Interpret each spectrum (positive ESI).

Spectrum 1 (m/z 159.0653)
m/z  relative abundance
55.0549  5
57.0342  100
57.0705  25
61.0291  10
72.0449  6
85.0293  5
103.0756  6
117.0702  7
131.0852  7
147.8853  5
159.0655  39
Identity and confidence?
Ion formula C7H11O4+; adduct and structure open. Retention 1 s.
Candidates, with the chance of each: 2-acetyloxyprop-1-enyl acetate, CC(=O)OC=C(C)OC(C)=O as [M+H]+: 6%; Glyceryl diacetate, CC(=O)OCC(CO)OC(C)=O as [M+H-H2O]+: 5%; [(E)-3-acetyloxyprop-2-enyl] acetate, CC(=O)OC=CCOC(C)=O as [M+H]+: 4%; none of these: 85%
Peaks: 159.0655: precursor; 103.0756: C5H11O2+ loss of C2O2; 85.0293: C4H5O2+ loss of C3H6O2; 61.0291: C2H5O2+ loss of C5H6O2; 57.0705: C4H9+ loss of C3H2O4; 57.0342: C3H5O+ loss of C4H6O3; 55.0549: C4H7+ loss of C3H4O4

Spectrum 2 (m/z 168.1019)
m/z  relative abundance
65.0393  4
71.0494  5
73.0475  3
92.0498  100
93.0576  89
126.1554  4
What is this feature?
C9H14NO2+; most likely C9H13NO2 as [M+H]+. No structure assigned. Retention 2 s.
Peaks: 93.0576: C6H7N+•; 92.0498: C6H6N+ loss of C3H8O2; 71.0494: C4H7O+ loss of C5H7NO

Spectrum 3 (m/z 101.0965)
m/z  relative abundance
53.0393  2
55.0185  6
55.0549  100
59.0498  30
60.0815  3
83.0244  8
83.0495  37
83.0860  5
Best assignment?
C6H13O+; most likely C6H12O as [M+H]+. No structure assigned. Retention 9 s.
Candidates for C6H12O [M+H]+, with the chance of each: 3-Hexen-1-ol, CCC=CCCO: 27%; 1-hexen-3-ol, C=CC(O)CCC: 7%; Methyl isobutyl ketone, CC(=O)CC(C)C: 6%; 3-Methyl-1-penten-3-ol, C=CC(C)(O)CC: 5%; none of these: 55%
Peaks: 83.0860: C6H11+ loss of H2O; 59.0498: C3H7O+ loss of C3H6; 55.0549: C4H7+ loss of C2H6O

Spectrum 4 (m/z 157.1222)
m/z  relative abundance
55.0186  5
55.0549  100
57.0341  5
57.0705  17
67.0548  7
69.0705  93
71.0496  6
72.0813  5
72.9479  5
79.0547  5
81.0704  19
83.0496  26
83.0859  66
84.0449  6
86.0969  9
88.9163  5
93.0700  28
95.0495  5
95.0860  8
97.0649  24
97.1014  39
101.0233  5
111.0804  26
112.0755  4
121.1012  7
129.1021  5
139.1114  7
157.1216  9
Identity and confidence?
C9H17O2+; most likely C9H16O2 as [M+H]+. No structure assigned. Retention 11 s.
Candidates for C9H16O2 [M+H]+, with the chance of each: Hept-trans-2-en-1-yl acetate, CCCCC=CCOC(C)=O: 7%; hex-2-en-1-yl propanoate, CCCC=CCOC(=O)CC: 6%; Delta-nonalactone, CCCCC1CCCC(=O)O1: 4%; Allyl hexanoate, C=CCOC(=O)CCCCC: 3%; none of these: 80%
Peaks: 157.1216: precursor; 139.1114: C9H15O+ loss of H2O; 121.1012: C9H13+ loss of 2 H2O; 111.0804: C7H11O+ loss of C2H6O; 97.1014: C7H13+ loss of C2H4O2; 97.0649: C6H9O+ loss of C3H8O; 95.0860: C7H11+ loss of C2H6O2; 95.0495: C6H7O+ loss of C3H10O; 93.0700: C7H9+ loss of C2H8O2; 83.0859: C6H11+ loss of C3H6O2; 83.0496: C5H7O+ loss of C4H10O; 81.0704: C6H9+ loss of C3H8O2; 79.0547: C6H7+ loss of C3H10O2; 71.0496: C4H7O+ loss of C5H10O; 69.0705: C5H9+ loss of C4H8O2; 67.0548: C5H7+ loss of C4H10O2; 57.0705: C4H9+ loss of C5H8O2; 57.0341: C3H5O+ loss of C6H12O; 55.0549: C4H7+ loss of C5H10O2; 55.0186: C3H3O+ loss of C6H14O

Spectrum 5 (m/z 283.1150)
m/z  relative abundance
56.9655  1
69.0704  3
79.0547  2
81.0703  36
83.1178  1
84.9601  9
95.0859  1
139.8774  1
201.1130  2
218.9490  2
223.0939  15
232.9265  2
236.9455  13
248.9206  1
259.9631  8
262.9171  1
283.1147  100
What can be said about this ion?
C12H20NaO6+; most likely C12H20O6 as [M+Na]+. No structure assigned. Retention 252 s.
Candidates for C12H20O6 [M+Na]+, with the chance of each: 2,2-bis(acetyloxymethyl)butyl acetate, CCC(COC(C)=O)(COC(C)=O)COC(C)=O: 32%; 4,6-diacetyloxyhexyl acetate, CC(=O)OCCCC(CCOC(C)=O)OC(C)=O: 12%; [(2S,3R,4S)-3,4-diacetyloxy-2-methylpentyl] acetate, CC(=O)OCC(C)C(OC(C)=O)C(C)OC(C)=O: 4%; none of these: 52%
Peaks: 283.1147: precursor; 223.0939: C10H16NaO4+ loss of C2H4O2; 201.1130: C10H17O4+ loss of C2H3NaO2; 81.0703: C6H9+; 79.0547: C6H7+; 69.0704: C5H9+

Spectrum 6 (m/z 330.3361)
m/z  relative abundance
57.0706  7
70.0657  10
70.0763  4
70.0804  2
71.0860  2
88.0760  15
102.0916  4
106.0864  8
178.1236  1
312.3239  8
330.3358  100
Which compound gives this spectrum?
Ion formula C20H44NO2+; adduct and structure open. Retention 389 s.
Peaks: 330.3358: precursor; 71.0860: C5H11+; 57.0706: C4H9+

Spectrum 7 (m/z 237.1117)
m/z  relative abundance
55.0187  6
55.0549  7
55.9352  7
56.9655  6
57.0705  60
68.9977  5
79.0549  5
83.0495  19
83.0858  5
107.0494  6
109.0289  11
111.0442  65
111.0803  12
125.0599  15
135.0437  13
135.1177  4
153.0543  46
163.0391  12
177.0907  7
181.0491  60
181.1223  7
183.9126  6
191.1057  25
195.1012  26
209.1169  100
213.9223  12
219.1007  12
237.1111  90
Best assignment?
Ion formula C13H17O4+; adduct and structure open. Retention 396 s.
Peaks: 237.1111: precursor; 219.1007: C13H15O3+ loss of H2O; 209.1169: C12H17O3+ loss of CO; 195.1012: C11H15O3+ loss of C2H2O; 191.1057: C12H15O2+ loss of CH2O2; 181.1223: C11H17O2+ loss of C2O2; 181.0491: C9H9O4+ loss of C4H8; 177.0907: C11H13O2+ loss of C2H4O2; 163.0391: C9H7O3+ loss of C4H10O; 153.0543: C8H9O3+ loss of C5H8O; 135.1177: C10H15+ loss of C3H2O4; 135.0437: C8H7O2+ loss of C5H10O2; 125.0599: C7H9O2+ loss of C6H8O2; 111.0803: C7H11O+ loss of C6H6O3; 111.0442: C6H7O2+ loss of C7H10O2; 109.0289: C6H5O2+ loss of C7H12O2; 107.0494: C7H7O+ loss of C6H10O3; 83.0858: C6H11+ loss of C7H6O4; 83.0495: C5H7O+ loss of C8H10O3; 79.0549: C6H7+ loss of C7H10O4; 68.9977: C3HO2+ loss of C10H16O2; 57.0705: C4H9+ loss of C9H8O4; 55.0549: C4H7+ loss of C9H10O4; 55.0187: C3H3O+ loss of C10H14O3

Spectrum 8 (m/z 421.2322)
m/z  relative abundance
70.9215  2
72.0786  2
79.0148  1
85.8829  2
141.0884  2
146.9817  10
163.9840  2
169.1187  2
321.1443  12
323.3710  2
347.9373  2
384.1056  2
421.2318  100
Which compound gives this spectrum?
[M+Na]+ of C18H39O7P: Tri(butoxyethyl)phosphate, CCCCOCCOP(=O)(OCCOCCCC)OCCOCCCC, or an isomer much like it. Retention 401 s.
Candidates for C18H39O7P [M+Na]+, with the chance of each: Tri(butoxyethyl)phosphate, CCCCOCCOP(=O)(OCCOCCCC)OCCOCCCC: 55%; none of these: 45%
Peaks: 421.2318: precursor; 321.1443: C12H27NaO6P+ loss of C6H12O; 146.9817: C2H5NaO4P+; 141.0884: C6H14NaO2+

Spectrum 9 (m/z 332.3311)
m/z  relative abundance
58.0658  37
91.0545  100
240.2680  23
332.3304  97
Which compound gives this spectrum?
Ion formula C23H42N+; adduct and structure open. Likely class: Benzene and substituted derivatives. Retention 418 s.
Peaks: 332.3304: precursor; 240.2680: C16H34N+ loss of C7H8; 91.0545: C7H7+; 58.0658: C3H8N+

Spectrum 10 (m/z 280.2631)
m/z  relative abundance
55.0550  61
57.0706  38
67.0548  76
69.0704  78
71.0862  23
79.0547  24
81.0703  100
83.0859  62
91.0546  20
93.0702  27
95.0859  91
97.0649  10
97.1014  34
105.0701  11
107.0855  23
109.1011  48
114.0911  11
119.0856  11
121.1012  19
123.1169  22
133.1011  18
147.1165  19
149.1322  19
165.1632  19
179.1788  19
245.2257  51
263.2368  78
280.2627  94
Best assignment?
Ion formula C18H34NO+; adduct and structure open. Retention 443 s.
Peaks: 280.2627: precursor; 263.2368: C18H31O+ loss of NH3; 245.2257: C18H29+ loss of H2O + NH3; 179.1788: C13H23+ loss of C5H11NO; 165.1632: C12H21+ loss of C6H13NO; 149.1322: C11H17+ loss of C7H17NO; 147.1165: C11H15+ loss of C7H19NO; 133.1011: C10H13+ loss of C8H21NO; 123.1169: C9H15+ loss of C9H19NO; 121.1012: C9H13+ loss of C9H21NO; 119.0856: C9H11+ loss of C9H23NO; 114.0911: C6H12NO+ loss of C12H22; 109.1011: C8H13+ loss of C10H21NO; 107.0855: C8H11+ loss of C10H23NO; 105.0701: C8H9+ loss of C10H25NO; 97.1014: C7H13+ loss of C11H21NO; 97.0649: C6H9O+ loss of C12H25N; 95.0859: C7H11+ loss of C11H23NO; 93.0702: C7H9+ loss of C11H25NO; 91.0546: C7H7+ loss of C11H27NO; 83.0859: C6H11+ loss of C12H23NO; 81.0703: C6H9+ loss of C12H25NO; 79.0547: C6H7+; 71.0862: C5H11+; 69.0704: C5H9+; 67.0548: C5H7+; 57.0706: C4H9+; 55.0550: C4H7+

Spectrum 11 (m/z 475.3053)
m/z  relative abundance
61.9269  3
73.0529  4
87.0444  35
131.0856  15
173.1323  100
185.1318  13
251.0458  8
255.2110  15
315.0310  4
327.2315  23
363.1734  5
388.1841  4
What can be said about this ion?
C28H43O6+; most likely C28H42O6 as [M+H]+. No structure assigned. Retention 469 s.
Candidates for C28H42O6 [M+H]+, with the chance of each: CC(=O)OCCOCCOCCOC(=O)C1(C)CCCC2(C)c3ccc(C(C)C)cc3CCC12 (in silico): 21%; none of these: 79%
Peaks: 327.2315: C22H31O2+ loss of C6H12O4; 255.2110: C19H27+; 185.1318: C14H17+; 173.1323: C13H17+; 131.0856: C10H11+; 87.0444: C4H7O2+

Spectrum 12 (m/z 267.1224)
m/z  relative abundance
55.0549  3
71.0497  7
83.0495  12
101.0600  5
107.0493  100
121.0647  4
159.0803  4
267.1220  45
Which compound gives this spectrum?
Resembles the [M+H-H2O]+ spectrum of Phomopsolid B (CC=C(C)C(=O)OC1C=CC(=O)OC1C=CC(O)C(C)O, m/z 279.1227); the precursor differs by -C. That gives C14H19O5+. The link is tentative. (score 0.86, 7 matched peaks). Retention 484 s.
Peaks: 267.1220: precursor; 121.0647: C8H9O+ loss of C6H10O4; 107.0493: C7H7O+ loss of C7H12O4; 101.0600: C5H9O2+ loss of C9H10O3; 83.0495: C5H7O+ loss of C9H12O4; 71.0497: C4H7O+ loss of C10H12O4; 55.0549: C4H7+

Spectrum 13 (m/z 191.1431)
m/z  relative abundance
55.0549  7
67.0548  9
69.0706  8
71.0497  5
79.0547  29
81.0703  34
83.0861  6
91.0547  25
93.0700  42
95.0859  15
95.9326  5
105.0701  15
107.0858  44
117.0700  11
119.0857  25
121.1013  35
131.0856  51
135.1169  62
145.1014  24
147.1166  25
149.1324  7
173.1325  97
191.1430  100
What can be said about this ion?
Ion formula C13H19O+; adduct and structure open. Retention 498 s.
Peaks: 191.1430: precursor; 173.1325: C13H17+ loss of H2O; 149.1324: C11H17+ loss of C2H2O; 147.1166: C11H15+ loss of C2H4O; 145.1014: C11H13+ loss of C2H6O; 135.1169: C10H15+ loss of C3H4O; 131.0856: C10H11+ loss of C3H8O; 121.1013: C9H13+ loss of C4H6O; 119.0857: C9H11+ loss of C4H8O; 117.0700: C9H9+ loss of C4H10O; 107.0858: C8H11+ loss of C5H8O; 105.0701: C8H9+ loss of C5H10O; 95.0859: C7H11+ loss of C6H8O; 93.0700: C7H9+ loss of C6H10O; 91.0547: C7H7+ loss of C6H12O; 83.0861: C6H11+ loss of C7H8O; 81.0703: C6H9+ loss of C7H10O; 79.0547: C6H7+ loss of C7H12O; 71.0497: C4H7O+ loss of C9H12; 69.0706: C5H9+ loss of C8H10O; 67.0548: C5H7+ loss of C8H12O; 55.0549: C4H7+ loss of C9H12O

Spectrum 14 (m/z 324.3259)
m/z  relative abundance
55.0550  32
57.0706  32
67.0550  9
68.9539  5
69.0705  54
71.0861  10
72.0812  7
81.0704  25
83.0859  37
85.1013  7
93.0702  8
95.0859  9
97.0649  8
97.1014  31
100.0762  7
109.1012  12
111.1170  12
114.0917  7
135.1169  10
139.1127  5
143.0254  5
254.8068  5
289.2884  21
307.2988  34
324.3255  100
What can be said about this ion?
Ion formula C21H42NO+; adduct and structure open. Retention 533 s.
Peaks: 324.3255: precursor; 307.2988: C21H39O+ loss of NH3; 289.2884: C21H37+ loss of H2O + NH3; 139.1127: C9H15O+ loss of C12H27N; 135.1169: C10H15+ loss of C11H27NO; 114.0917: C6H12NO+; 111.1170: C8H15+; 109.1012: C8H13+; 100.0762: C5H10NO+; 97.1014: C7H13+; 97.0649: C6H9O+; 95.0859: C7H11+; 93.0702: C7H9+; 85.1013: C6H13+; 83.0859: C6H11+; 81.0704: C6H9+; 72.0812: C4H10N+; 71.0861: C5H11+; 69.0705: C5H9+; 67.0550: C5H7+; 57.0706: C4H9+; 55.0550: C4H7+

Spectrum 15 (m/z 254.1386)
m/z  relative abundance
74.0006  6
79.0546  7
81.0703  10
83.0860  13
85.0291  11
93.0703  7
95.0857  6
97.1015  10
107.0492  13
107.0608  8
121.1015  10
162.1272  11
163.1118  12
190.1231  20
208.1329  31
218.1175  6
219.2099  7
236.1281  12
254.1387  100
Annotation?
Ion formula C13H20NO4+; adduct and structure open. Retention 547 s.
Peaks: 254.1387: precursor; 236.1281: C13H18NO3+ loss of H2O; 218.1175: C13H16NO2+ loss of 2 H2O; 208.1329: C12H18NO2+ loss of CH2O2; 190.1231: C12H16NO+ loss of CH2O2 + H2O; 163.1118: C11H15O+ loss of C2H5NO3; 162.1272: C11H16N+ loss of C2H4O4; 121.1015: C9H13+ loss of C4H7NO4; 107.0492: C7H7O+ loss of C6H13NO3; 97.1015: C7H13+ loss of C6H7NO4; 95.0857: C7H11+ loss of C6H9NO4; 93.0703: C7H9+ loss of C6H11NO4; 85.0291: C4H5O2+ loss of C9H15NO2; 83.0860: C6H11+ loss of C7H9NO4; 81.0703: C6H9+ loss of C7H11NO4; 79.0546: C6H7+ loss of C7H13NO4

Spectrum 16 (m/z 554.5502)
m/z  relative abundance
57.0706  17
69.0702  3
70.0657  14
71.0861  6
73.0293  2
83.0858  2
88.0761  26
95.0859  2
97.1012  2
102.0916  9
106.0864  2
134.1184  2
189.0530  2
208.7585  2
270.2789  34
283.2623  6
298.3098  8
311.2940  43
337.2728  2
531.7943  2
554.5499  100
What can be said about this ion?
Ion formula C35H72NO3+; adduct and structure open. Retention 554 s.
Peaks: 554.5499: precursor; 311.2940: C20H39O2+; 298.3098: C19H40NO+; 283.2623: C18H35O2+; 270.2789: C17H36NO+; 97.1012: C7H13+; 95.0859: C7H11+; 83.0858: C6H11+; 73.0293: C3H5O2+; 71.0861: C5H11+; 69.0702: C5H9+; 57.0706: C4H9+

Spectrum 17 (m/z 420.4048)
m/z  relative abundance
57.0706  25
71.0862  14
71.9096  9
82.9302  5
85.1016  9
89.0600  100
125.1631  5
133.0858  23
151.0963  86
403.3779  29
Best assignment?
C24H54NO4+; most likely C24H50O4 as [M+NH4]+. No structure assigned. Likely class: Organooxygen compounds. Retention 564 s.
Candidates for C24H50O4 [M+NH4]+, with the chance of each: 2-[2-(2-octadecoxyethoxy)ethoxy]ethanol, CCCCCCCCCCCCCCCCCCOCCOCCOCCO: 46%; CC(C)CCCCCCCCCCCCCCCOCCOCCOCCO (in silico): 6%; none of these: 48%
Peaks: 403.3779: C24H51O4+ loss of NH3; 151.0963: C6H15O4+; 85.1016: C6H13+; 71.0862: C5H11+; 57.0706: C4H9+

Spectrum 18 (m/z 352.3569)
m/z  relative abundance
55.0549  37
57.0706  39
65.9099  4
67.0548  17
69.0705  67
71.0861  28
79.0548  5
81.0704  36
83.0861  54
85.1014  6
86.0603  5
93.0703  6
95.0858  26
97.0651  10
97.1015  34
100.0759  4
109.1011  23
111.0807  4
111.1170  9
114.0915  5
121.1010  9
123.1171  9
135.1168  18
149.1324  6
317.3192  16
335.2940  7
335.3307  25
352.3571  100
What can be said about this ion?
Ion formula C23H46NO+; adduct and structure open. Retention 568 s.
Peaks: 352.3571: precursor; 335.3307: C23H43O+ loss of NH3; 317.3192: C23H41+ loss of H2O + NH3; 149.1324: C11H17+; 135.1168: C10H15+; 123.1171: C9H15+; 121.1010: C9H13+; 114.0915: C6H12NO+; 111.1170: C8H15+; 111.0807: C7H11O+; 109.1011: C8H13+; 100.0759: C5H10NO+; 97.1015: C7H13+; 97.0651: C6H9O+; 95.0858: C7H11+; 93.0703: C7H9+; 86.0603: C4H8NO+; 85.1014: C6H13+; 83.0861: C6H11+; 81.0704: C6H9+; 79.0548: C6H7+; 71.0861: C5H11+; 69.0705: C5H9+; 67.0548: C5H7+; 57.0706: C4H9+; 55.0549: C4H7+

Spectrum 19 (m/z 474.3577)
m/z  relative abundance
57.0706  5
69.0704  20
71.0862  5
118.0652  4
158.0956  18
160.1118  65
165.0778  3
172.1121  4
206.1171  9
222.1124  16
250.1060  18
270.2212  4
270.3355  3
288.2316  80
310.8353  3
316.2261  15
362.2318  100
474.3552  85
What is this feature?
Ion formula C29H48NO4+; adduct and structure open. Retention 578 s.
Peaks: 474.3552: precursor; 362.2318: C21H32NO4+ loss of C8H16; 316.2261: C20H30NO2+ loss of C9H18O2; 288.2316: C19H30NO+ loss of C10H18O3; 270.2212: C19H28N+; 222.1124: C12H16NO3+; 206.1171: C12H16NO2+; 160.1118: C11H14N+; 118.0652: C8H8N+; 71.0862: C5H11+; 69.0704: C5H9+; 57.0706: C4H9+

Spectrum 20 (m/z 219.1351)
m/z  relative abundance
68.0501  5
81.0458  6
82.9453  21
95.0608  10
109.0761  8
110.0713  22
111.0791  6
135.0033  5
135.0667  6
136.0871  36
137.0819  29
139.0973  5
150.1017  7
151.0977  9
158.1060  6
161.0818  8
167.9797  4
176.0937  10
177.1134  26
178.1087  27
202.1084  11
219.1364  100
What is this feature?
Ion formula C10H15N6+; adduct and structure open. Retention 602 s.
Peaks: 219.1364: precursor; 202.1084: C10H12N5+ loss of NH3; 178.1087: C8H12N5+ loss of C2H3N; 176.0937: C8H10N5+ loss of C2H5N; 161.0818: C8H9N4+ loss of C2H6N2; 151.0977: C7H11N4+ loss of C3H4N2; 139.0973: C6H11N4+ loss of C4H4N2; 137.0819: C6H9N4+ loss of C4H6N2; 136.0871: C7H10N3+ loss of C3H5N3; 135.0667: C6H7N4+ loss of C4H8N2; 110.0713: C5H8N3+ loss of C5H7N3; 109.0761: C6H9N2+ loss of C4H6N4; 95.0608: C5H7N2+ loss of C5H8N4; 81.0458: C4H5N2+ loss of C6H10N4; 68.0501: C4H6N+ loss of C6H9N5

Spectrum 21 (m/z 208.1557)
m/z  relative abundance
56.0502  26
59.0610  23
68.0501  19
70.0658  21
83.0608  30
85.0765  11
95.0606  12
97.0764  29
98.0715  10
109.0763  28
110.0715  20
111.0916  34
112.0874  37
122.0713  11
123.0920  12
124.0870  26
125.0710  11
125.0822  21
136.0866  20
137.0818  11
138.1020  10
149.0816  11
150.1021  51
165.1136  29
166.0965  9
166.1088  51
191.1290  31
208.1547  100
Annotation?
Ion formula C10H18N5+; adduct and structure open. Retention 673 s.
Peaks: 208.1547: precursor; 191.1290: C10H15N4+ loss of NH3; 166.1088: C7H12N5+ loss of C3H6; 165.1136: C8H13N4+ loss of C2H5N; 150.1021: C8H12N3+ loss of C2H6N2; 149.0816: C7H9N4+ loss of C3H9N; 138.1020: C7H12N3+ loss of C3H6N2; 137.0818: C6H9N4+ loss of C4H9N; 136.0866: C7H10N3+ loss of C3H8N2; 125.0822: C5H9N4+ loss of C5H9N; 124.0870: C6H10N3+ loss of C4H8N2; 123.0920: C7H11N2+ loss of C3H7N3; 122.0713: C6H8N3+ loss of C4H10N2; 112.0874: C5H10N3+ loss of C5H8N2; 111.0916: C6H11N2+ loss of C4H7N3; 110.0715: C5H8N3+ loss of C5H10N2; 109.0763: C6H9N2+ loss of C4H9N3; 98.0715: C4H8N3+ loss of C6H10N2; 97.0764: C5H9N2+ loss of C5H9N3; 95.0606: C5H7N2+ loss of C5H11N3; 85.0765: C4H9N2+ loss of C6H9N3; 83.0608: C4H7N2+ loss of C6H11N3; 70.0658: C4H8N+ loss of C6H10N4; 68.0501: C4H6N+ loss of C6H12N4; 59.0610: C2H7N2+ loss of C8H11N3; 56.0502: C3H6N+ loss of C7H12N4

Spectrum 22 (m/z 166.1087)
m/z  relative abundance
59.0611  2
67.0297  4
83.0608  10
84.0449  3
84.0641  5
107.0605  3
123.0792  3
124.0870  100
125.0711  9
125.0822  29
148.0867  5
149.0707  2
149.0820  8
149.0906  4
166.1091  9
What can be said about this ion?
C7H12N5+; most likely C7H11N5 as [M+H]+. No structure assigned. Retention 724 s.
Candidates for C7H11N5 [M+H]+, with the chance of each: 2-(4,6-dimethylpyrimidin-2-yl)guanidine, Cc1cc(C)nc(N=C(N)N)n1: 21%; 2-(2,6-dimethylpyrimidin-4-yl)guanidine, Cc1cc(N=C(N)N)nc(C)n1: 8%; none of these: 71%
Peaks: 166.1091: precursor; 149.0820: C7H9N4+ loss of NH3; 125.0822: C5H9N4+ loss of C2H3N; 124.0870: C6H10N3+ loss of CH2N2; 83.0608: C4H7N2+ loss of C3H5N3; 67.0297: C3H3N2+ loss of C4H9N3

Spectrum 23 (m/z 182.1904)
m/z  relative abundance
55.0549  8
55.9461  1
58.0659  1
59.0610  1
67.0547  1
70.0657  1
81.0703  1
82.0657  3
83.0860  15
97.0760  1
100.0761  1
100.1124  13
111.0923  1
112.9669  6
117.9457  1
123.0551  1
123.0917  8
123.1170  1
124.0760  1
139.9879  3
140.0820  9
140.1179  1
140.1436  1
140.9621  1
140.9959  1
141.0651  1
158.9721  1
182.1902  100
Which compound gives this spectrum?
Ion formula C12H24N+; adduct and structure open. Retention 725 s.
Peaks: 182.1902: precursor; 140.1436: C9H18N+ loss of C3H6; 123.1170: C9H15+ loss of C3H9N; 100.1124: C6H14N+ loss of C6H10; 83.0860: C6H11+ loss of C6H13N; 82.0657: C5H8N+ loss of C7H16; 81.0703: C6H9+ loss of C6H15N; 70.0657: C4H8N+ loss of C8H16; 67.0547: C5H7+ loss of C7H17N; 58.0659: C3H8N+ loss of C9H16; 55.0549: C4H7+ loss of C8H17N

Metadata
Mass spectrometer: Q Exactive Plus
Method: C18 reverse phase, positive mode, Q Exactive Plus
State: AL
Extract: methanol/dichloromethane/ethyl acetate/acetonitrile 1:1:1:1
Setting: city: Pinson
Material: backyard soil
Project: Universtiy of Oklahoma USA soils 2019
